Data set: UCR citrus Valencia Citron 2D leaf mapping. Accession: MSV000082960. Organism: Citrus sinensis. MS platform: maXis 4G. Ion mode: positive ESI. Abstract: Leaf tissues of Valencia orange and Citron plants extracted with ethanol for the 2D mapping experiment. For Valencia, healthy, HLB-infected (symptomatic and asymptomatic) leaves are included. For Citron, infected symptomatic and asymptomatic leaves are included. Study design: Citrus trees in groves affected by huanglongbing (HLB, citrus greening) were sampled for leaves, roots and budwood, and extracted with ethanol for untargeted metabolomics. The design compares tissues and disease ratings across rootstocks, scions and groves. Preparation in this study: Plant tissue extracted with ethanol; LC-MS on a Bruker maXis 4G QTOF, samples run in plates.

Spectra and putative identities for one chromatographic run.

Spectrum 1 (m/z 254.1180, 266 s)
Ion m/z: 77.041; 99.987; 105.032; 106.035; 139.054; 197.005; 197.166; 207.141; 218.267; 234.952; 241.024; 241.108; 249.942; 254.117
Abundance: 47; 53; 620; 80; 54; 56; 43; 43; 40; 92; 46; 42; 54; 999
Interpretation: Composition C16H16NO2+; not identified further. (p = 0.92).
Peak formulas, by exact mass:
  105.032 C7H5O+
  139.054 C11H7+
  254.117 C16H16NO2+ (precursor)

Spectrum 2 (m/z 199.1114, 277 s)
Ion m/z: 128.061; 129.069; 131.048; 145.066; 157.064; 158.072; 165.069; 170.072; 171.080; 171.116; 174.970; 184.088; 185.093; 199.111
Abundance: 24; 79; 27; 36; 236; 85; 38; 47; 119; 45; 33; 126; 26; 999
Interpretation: Composition C14H15O+; not identified further. (p = 1.00).
Peak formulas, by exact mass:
  129.069 C10H9+
  131.048 C9H7O+
  145.066 C10H9O+
  157.064 C11H9O+
  165.069 C13H9+
  171.080 C12H11O+
  171.116 C13H15+
  199.111 C14H15O+ (precursor)

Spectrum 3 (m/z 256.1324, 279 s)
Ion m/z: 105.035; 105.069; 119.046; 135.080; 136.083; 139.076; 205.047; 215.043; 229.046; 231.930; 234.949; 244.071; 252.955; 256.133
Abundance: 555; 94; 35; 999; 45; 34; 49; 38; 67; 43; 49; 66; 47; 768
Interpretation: Composition C16H18NO2+; not identified further. (p = 1.00).
Peak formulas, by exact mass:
  105.035 C7H5O+
  105.069 C8H9+
  135.080 C9H11O+
  256.133 C16H18NO2+ (precursor)

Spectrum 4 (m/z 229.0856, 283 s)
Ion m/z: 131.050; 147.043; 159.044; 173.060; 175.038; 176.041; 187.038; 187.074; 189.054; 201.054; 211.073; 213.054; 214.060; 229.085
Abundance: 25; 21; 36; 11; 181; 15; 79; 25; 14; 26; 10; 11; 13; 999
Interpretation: Composition C14H13O3+; not identified further. (p = 1.00).
Peak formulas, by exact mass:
  131.050 C9H7O+
  147.043 C9H7O2+
  159.044 C10H7O2+
  173.060 C11H9O2+
  175.038 C10H7O3+
  187.038 C11H7O3+
  187.074 C12H11O2+
  189.054 C11H9O3+
  201.054 C12H9O3+
  211.073 C14H11O2+
  213.054 C13H9O3+
  229.085 C14H13O3+ (precursor)

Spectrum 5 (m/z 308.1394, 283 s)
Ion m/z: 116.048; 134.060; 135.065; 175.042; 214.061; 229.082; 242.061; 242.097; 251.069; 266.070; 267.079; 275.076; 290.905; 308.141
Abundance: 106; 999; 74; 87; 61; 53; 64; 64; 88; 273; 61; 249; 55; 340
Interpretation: Likely formula C18H17N3O2 ([M+H]+, ion C18H18N3O2+). (p = 0.90).
Peak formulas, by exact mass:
  116.048 C8H6N+
  134.060 C8H8NO+
  214.061 C11H8N3O2+
  308.141 C18H18N3O2+ (precursor)
Chance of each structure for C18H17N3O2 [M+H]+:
  Anitrazafen, COc1ccc(-c2nnc(C)nc2-c2ccc(OC)cc2)cc1, p=0.35
  CNc1ccccc1C(=O)NCC(=O)c1c[nH]c2ccccc12 (in silico), p=0.07
  other, p=0.58

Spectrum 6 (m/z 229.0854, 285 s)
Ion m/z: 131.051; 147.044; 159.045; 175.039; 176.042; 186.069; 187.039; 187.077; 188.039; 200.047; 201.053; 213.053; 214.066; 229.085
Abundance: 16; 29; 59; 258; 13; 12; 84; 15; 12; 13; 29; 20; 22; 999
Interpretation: Composition C14H13O3+; not identified further. (p = 1.00).
Peak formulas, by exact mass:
  147.044 C9H7O2+
  159.045 C10H7O2+
  175.039 C10H7O3+
  187.039 C11H7O3+
  187.077 C12H11O2+
  201.053 C12H9O3+
  213.053 C13H9O3+
  229.085 C14H13O3+ (precursor)

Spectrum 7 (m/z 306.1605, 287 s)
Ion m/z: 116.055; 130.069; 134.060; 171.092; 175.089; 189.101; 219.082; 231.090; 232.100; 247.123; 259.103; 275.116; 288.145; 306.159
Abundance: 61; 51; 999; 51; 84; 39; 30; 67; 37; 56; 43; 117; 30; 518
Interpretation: Likely formula C19H19N3O ([M+H]+, ion C19H20N3O+). (p = 0.94).
Peak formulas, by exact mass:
  134.060 C8H8NO+
  171.092 C11H11N2+
  231.090 C16H11N2+
  247.123 C17H15N2+
  275.116 C18H15N2O+
  306.159 C19H20N3O+ (precursor)

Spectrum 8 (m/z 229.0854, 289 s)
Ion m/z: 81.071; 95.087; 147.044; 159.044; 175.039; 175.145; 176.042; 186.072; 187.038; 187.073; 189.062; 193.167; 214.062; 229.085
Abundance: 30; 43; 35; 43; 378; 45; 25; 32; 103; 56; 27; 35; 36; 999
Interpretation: Composition C14H13O3+; not identified further. Possibly formed in the source. (p = 0.97).
Peak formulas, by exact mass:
  147.044 C9H7O2+
  159.044 C10H7O2+
  175.039 C10H7O3+
  187.038 C11H7O3+
  187.073 C12H11O2+
  229.085 C14H13O3+ (precursor)

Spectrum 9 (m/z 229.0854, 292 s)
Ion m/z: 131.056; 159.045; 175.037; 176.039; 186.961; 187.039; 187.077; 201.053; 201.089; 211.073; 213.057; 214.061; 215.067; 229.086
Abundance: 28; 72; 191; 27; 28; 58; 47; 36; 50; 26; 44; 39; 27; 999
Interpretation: Composition C14H13O3+; not identified further. (p = 1.00).
Peak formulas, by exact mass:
  159.045 C10H7O2+
  175.037 C10H7O3+
  187.039 C11H7O3+
  187.077 C12H11O2+
  201.053 C12H9O3+
  211.073 C14H11O2+
  229.086 C14H13O3+ (precursor)

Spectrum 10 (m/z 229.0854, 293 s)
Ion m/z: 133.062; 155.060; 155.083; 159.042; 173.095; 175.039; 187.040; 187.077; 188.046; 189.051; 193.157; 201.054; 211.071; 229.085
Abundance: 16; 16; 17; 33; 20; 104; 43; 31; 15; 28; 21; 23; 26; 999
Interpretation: Composition C14H13O3+; not identified further. (p = 0.99).
Peak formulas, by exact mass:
  173.095 C12H13O+
  175.039 C10H7O3+
  187.040 C11H7O3+
  187.077 C12H11O2+
  201.054 C12H9O3+
  229.085 C14H13O3+ (precursor)

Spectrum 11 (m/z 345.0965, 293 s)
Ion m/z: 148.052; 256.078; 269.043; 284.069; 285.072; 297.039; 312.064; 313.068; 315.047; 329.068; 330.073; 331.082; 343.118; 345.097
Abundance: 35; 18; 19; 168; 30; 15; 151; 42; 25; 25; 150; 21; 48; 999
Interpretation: Composition C18H17O7+; not identified further. Likely class: Flavonoids. (p = 1.00).
Peak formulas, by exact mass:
  269.043 C15H9O5+
  297.039 C16H9O6+
  315.047 C16H11O7+
  329.068 C17H13O7+
  331.082 C17H15O7+
  345.097 C18H17O7+ (precursor)

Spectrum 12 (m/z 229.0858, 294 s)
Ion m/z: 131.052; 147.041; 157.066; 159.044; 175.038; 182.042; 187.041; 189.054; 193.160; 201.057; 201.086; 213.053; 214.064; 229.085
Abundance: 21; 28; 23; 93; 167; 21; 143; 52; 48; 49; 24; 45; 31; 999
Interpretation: Composition C14H13O3+; not identified further. (p = 0.98).
Peak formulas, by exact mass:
  157.066 C11H9O+
  159.044 C10H7O2+
  175.038 C10H7O3+
  187.041 C11H7O3+
  189.054 C11H9O3+
  213.053 C13H9O3+
  229.085 C14H13O3+ (precursor)

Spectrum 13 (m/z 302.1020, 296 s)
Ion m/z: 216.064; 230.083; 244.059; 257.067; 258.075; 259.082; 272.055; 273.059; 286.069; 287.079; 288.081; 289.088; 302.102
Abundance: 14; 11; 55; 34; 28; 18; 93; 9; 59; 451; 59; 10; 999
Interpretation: Likely formula C16H15NO5 ([M+H]+, ion C16H16NO5+). Likely class: Quinolines and derivatives. (p = 1.00).
Peak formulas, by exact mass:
  244.059 C13H10NO4+
  258.075 C14H12NO4+
  272.055 C14H10NO5+
  286.069 C15H12NO5+
  302.102 C16H16NO5+ (precursor)
Chance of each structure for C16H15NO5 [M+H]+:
  Citpressine I, COc1cc(O)c2c(=O)c3ccc(O)c(OC)c3n(C)c2c1, p=0.32
  grandisine I, COc1cc(O)c2c(=O)c3ccc(OC)c(O)c3n(C)c2c1, p=0.09
  other, p=0.59

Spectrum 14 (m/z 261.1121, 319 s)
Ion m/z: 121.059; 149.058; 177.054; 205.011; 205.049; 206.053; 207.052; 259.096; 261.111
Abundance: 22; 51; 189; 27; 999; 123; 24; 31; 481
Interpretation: Likely formula C15H16O4 ([M+H]+, ion C15H17O4+). (p = 0.98).
Peak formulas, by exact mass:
  149.058 C9H9O2+
  177.054 C10H9O3+
  205.049 C11H9O4+
  261.111 C15H17O4+ (precursor)

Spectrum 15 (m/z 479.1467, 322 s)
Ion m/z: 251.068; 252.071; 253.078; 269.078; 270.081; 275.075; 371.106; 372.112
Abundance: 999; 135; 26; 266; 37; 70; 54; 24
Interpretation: Composition C28H24NaO6+; not identified further. (p = 0.99).
Peak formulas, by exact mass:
  251.068 C14H12NaO3+
  269.078 C14H14NaO4+

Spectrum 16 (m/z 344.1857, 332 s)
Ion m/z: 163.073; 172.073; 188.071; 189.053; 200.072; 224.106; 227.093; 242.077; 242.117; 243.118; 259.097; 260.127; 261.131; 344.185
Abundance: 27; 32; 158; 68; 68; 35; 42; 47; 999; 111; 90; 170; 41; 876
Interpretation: Composition C20H26NO4+; not identified further. (p = 1.00).
Peak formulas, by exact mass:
  188.071 C11H10NO2+
  189.053 C11H9O3+
  200.072 C12H10NO2+
  242.117 C15H16NO2+
  259.097 C15H15O4+
  260.127 C15H18NO3+
  344.185 C20H26NO4+ (precursor)

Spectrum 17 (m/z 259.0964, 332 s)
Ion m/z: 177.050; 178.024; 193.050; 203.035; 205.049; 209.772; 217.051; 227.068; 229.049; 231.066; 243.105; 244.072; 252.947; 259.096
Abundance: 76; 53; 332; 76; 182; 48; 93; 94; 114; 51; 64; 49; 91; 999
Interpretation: Composition C15H15O4+; not identified further. (p = 0.93).
Peak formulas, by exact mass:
  193.050 C10H9O4+
  203.035 C11H7O4+
  205.049 C11H9O4+
  217.051 C12H9O4+
  227.068 C14H11O3+
  229.049 C13H9O4+
  231.066 C13H11O4+
  259.096 C15H15O4+ (precursor)
Chance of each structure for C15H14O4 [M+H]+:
  Ptaeroxylin, CC1=CCc2c(cc3oc(C)cc(=O)c3c2O)OC1, p=0.31
  CC1=CCc2c(cc(O)c3c(=O)cc(C)oc23)OC1, p=0.04
  3,7-dihydroxy-2,6-bis[(E)-prop-1-enyl]chromen-4-one, CC=Cc1cc2c(=O)c(O)c(C=CC)oc2cc1O, p=0.03
  other, p=0.62

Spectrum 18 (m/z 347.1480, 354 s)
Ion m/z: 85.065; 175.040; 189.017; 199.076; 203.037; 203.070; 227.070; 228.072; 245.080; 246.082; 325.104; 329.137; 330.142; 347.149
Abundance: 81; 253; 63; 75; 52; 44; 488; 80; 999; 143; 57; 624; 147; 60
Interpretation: Likely formula C19H22O6 ([M+H]+, ion C19H23O6+). (p = 0.99).
Peak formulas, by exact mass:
  85.065 C5H9O+
  175.040 C10H7O3+
  199.076 C13H11O2+
  203.070 C12H11O3+
  227.070 C14H11O3+
  245.080 C14H13O4+
  329.137 C19H21O5+
  347.149 C19H23O6+ (precursor)
Chance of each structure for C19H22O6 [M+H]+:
  CC(C)CC(=O)OC1C(O)c2c(ccc3ccc(=O)oc23)OC1(C)C, p=0.47
  CCC(C)C(=O)OC1C(O)c2c(ccc3ccc(=O)oc23)OC1(C)C, p=0.08
  CC(C)CC(=O)OC1c2c(ccc3ccc(=O)oc23)OC(C)(C)C1O, p=0.03
  other, p=0.42

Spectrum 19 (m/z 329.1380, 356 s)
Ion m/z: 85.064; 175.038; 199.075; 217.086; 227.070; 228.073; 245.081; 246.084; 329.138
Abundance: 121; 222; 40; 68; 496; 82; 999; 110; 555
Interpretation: Composition C19H21O5+; not identified further. (p = 1.00).
Peak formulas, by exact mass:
  85.064 C5H9O+
  175.038 C10H7O3+
  199.075 C13H11O2+
  217.086 C13H13O3+
  227.070 C14H11O3+
  245.081 C14H13O4+
  329.138 C19H21O5+ (precursor)
Chance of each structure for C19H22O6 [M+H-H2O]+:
  CC(C)CC(=O)OC1C(O)c2c(ccc3ccc(=O)oc23)OC1(C)C, p=0.13
  other, p=0.87

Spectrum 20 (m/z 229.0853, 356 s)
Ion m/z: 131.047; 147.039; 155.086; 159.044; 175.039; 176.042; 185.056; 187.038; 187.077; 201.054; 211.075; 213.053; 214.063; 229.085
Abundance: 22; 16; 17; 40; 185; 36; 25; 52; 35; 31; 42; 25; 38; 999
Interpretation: Likely formula C14H12O3 ([M+H]+, ion C14H13O3+). (p = 0.95).
Peak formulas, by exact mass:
  155.086 C12H11+
  159.044 C10H7O2+
  175.039 C10H7O3+
  187.038 C11H7O3+
  187.077 C12H11O2+
  201.054 C12H9O3+
  211.075 C14H11O2+
  213.053 C13H9O3+
  229.085 C14H13O3+ (precursor)
Chance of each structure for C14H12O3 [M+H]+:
  Seselin, CC1(C)C=Cc2c(ccc3ccc(=O)oc23)O1, p=0.19
  Xanthyletin, CC1(C)C=Cc2cc3ccc(=O)oc3cc2O1, p=0.11
  other, p=0.70

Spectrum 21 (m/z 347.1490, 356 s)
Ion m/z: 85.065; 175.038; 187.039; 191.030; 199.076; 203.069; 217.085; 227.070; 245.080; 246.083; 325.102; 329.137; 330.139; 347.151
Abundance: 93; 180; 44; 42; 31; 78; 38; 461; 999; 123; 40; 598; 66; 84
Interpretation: Likely formula C19H22O6 ([M+H]+, ion C19H23O6+). (p = 0.99).
Peak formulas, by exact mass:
  85.065 C5H9O+
  175.038 C10H7O3+
  187.039 C11H7O3+
  203.069 C12H11O3+
  227.070 C14H11O3+
  245.080 C14H13O4+
  329.137 C19H21O5+
  347.151 C19H23O6+ (precursor)
Chance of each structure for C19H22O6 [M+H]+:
  CC(C)CC(=O)OC1C(O)c2c(ccc3ccc(=O)oc23)OC1(C)C, p=0.47
  CCC(C)C(=O)OC1C(O)c2c(ccc3ccc(=O)oc23)OC1(C)C, p=0.08
  CC(C)CC(=O)OC1c2c(ccc3ccc(=O)oc23)OC(C)(C)C1O, p=0.03
  other, p=0.42

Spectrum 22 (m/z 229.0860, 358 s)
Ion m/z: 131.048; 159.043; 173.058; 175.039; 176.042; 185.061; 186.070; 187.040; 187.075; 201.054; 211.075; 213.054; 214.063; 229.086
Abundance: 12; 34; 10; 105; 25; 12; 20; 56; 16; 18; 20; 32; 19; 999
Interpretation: Composition C14H13O3+; not identified further. (p = 1.00).
Peak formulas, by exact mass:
  131.048 C9H7O+
  159.043 C10H7O2+
  173.058 C11H9O2+
  175.039 C10H7O3+
  185.061 C12H9O2+
  187.040 C11H7O3+
  187.075 C12H11O2+
  201.054 C12H9O3+
  211.075 C14H11O2+
  213.054 C13H9O3+
  229.086 C14H13O3+ (precursor)

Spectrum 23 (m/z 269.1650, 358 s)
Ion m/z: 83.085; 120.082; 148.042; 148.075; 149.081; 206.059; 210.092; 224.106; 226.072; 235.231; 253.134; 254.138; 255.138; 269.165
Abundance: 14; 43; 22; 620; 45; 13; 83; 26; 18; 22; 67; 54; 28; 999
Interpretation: Level 3: C17H20N2O | [M+H]+ | Michler`s ketone or isomer | CN(C)c1ccc(C(=O)c2ccc(N(C)C)cc2)cc1.
Peak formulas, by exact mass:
  120.082 C8H10N+
  148.075 C9H10NO+
  210.092 C14H12NO+
  224.106 C15H14NO+
  253.134 C16H17N2O+
  269.165 C17H21N2O+ (precursor)

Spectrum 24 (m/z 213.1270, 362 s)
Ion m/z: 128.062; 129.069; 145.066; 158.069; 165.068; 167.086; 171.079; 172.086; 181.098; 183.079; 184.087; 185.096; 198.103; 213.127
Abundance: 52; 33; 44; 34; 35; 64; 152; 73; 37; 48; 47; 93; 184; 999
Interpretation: Composition C15H17O+; not identified further. (p = 1.00).
Peak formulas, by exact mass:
  129.069 C10H9+
  145.066 C10H9O+
  165.068 C13H9+
  167.086 C13H11+
  183.079 C13H11O+
  185.096 C13H13O+
  213.127 C15H17O+ (precursor)

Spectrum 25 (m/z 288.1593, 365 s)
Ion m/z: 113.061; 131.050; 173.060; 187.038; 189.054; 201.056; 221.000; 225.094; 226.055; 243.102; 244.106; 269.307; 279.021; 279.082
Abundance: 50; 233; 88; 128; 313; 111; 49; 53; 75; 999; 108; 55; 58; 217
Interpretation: Composition C17H22NO3+; not identified further. (p = 1.00).
Peak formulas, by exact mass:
  113.061 C6H9O2+
  131.050 C9H7O+
  173.060 C11H9O2+
  187.038 C11H7O3+
  189.054 C11H9O3+
  201.056 C12H9O3+
  243.102 C15H15O3+

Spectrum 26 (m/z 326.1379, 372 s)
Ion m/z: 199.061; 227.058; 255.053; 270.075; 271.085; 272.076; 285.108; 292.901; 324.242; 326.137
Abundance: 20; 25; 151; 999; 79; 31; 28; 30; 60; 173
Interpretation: Composition C19H20NO4+; not identified further. (p = 1.00).
Peak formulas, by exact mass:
  270.075 C15H12NO4+
  326.137 C19H20NO4+ (precursor)
Chance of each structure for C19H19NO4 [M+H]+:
  Junosine, CC(C)=CCc1c(O)cc2c(c1O)c(=O)c1cccc(O)c1n2C, p=0.22
  Buxifoliadine C, COc1cc2[nH]c3c(O)cccc3c(=O)c2c(O)c1CC=C(C)C, p=0.10
  Glycocitrine-I, CC(C)=CCc1c(O)cc(O)c2c(=O)c3cccc(O)c3n(C)c12, p=0.06
  other, p=0.62

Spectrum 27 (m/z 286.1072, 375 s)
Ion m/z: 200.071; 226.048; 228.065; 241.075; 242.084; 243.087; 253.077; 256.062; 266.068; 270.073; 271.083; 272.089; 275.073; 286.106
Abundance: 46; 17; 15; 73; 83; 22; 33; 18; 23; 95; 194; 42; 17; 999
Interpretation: Likely formula C16H15NO4 ([M+H]+, ion C16H16NO4+). (p = 0.91).
Peak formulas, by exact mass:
  200.071 C12H10NO2+
  226.048 C13H8NO3+
  228.065 C13H10NO3+
  256.062 C14H10NO4+
  270.073 C15H12NO4+
  286.106 C16H16NO4+ (precursor)

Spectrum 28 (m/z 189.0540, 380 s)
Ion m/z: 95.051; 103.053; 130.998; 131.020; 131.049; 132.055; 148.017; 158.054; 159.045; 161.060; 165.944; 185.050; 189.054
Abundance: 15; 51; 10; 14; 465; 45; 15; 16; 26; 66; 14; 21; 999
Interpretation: Composition C11H9O3+; not identified further. (p = 1.00).
Peak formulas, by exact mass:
  103.053 C8H7+
  131.049 C9H7O+
  159.045 C10H7O2+
  161.060 C10H9O2+
  189.054 C11H9O3+ (precursor)

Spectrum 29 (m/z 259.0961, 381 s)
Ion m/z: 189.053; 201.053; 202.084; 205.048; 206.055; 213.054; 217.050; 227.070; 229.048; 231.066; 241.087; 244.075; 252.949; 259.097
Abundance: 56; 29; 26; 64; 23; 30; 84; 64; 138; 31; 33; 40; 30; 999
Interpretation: Composition C15H15O4+; not identified further. (p = 1.00).
Peak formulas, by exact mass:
  189.053 C11H9O3+
  201.053 C12H9O3+
  205.048 C11H9O4+
  213.054 C13H9O3+
  217.050 C12H9O4+
  227.070 C14H11O3+
  229.048 C13H9O4+
  231.066 C13H11O4+
  241.087 C15H13O3+
  259.097 C15H15O4+ (precursor)

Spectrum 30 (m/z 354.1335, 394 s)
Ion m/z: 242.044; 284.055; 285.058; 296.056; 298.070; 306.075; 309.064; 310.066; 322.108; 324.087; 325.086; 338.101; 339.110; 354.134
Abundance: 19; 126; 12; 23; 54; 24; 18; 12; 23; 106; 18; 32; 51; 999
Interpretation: Composition C20H20NO5+; not identified further. (p = 1.00).
Peak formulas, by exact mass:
  242.044 C13H8NO4+
  284.055 C15H10NO5+
  296.056 C16H10NO5+
  298.070 C16H12NO5+
  306.075 C18H12NO4+
  322.108 C19H16NO4+
  324.087 C18H14NO5+
  338.101 C19H16NO5+
  354.134 C20H20NO5+ (precursor)

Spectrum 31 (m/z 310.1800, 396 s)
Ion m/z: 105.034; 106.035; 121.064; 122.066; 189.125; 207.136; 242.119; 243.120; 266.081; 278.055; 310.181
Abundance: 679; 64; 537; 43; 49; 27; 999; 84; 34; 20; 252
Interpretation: Composition C20H24NO2+; not identified further. Likely class: Benzene and substituted derivatives. (p = 1.00).
Peak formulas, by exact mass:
  105.034 C7H5O+
  121.064 C8H9O+
  242.119 C15H16NO2+
  310.181 C20H24NO2+ (precursor)

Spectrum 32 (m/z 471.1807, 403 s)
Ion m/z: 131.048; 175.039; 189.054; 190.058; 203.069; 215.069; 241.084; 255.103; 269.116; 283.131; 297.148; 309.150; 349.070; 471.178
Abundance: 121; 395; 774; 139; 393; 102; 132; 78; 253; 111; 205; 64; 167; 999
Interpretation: Likely formula C29H26O6 ([M+H]+, ion C29H27O6+). Likely class: Coumarins and derivatives. (p = 0.90).
Peak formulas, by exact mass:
  131.048 C9H7O+
  175.039 C10H7O3+
  189.054 C11H9O3+
  203.069 C12H11O3+
  215.069 C13H11O3+
  241.084 C15H13O3+
  255.103 C16H15O3+
  269.116 C17H17O3+
  283.131 C18H19O3+
  297.148 C19H21O3+
  309.150 C20H21O3+
  349.070 C20H13O6+
  471.178 C29H27O6+ (precursor)

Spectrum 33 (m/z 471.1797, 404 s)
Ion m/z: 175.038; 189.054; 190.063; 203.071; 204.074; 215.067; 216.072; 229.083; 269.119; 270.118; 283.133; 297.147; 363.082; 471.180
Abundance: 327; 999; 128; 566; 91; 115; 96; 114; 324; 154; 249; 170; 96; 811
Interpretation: Likely formula C29H26O6 ([M+H]+, ion C29H27O6+). (p = 0.90).
Peak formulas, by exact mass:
  175.038 C10H7O3+
  189.054 C11H9O3+
  203.071 C12H11O3+
  269.119 C17H17O3+
  283.133 C18H19O3+
  297.147 C19H21O3+
  471.180 C29H27O6+ (precursor)
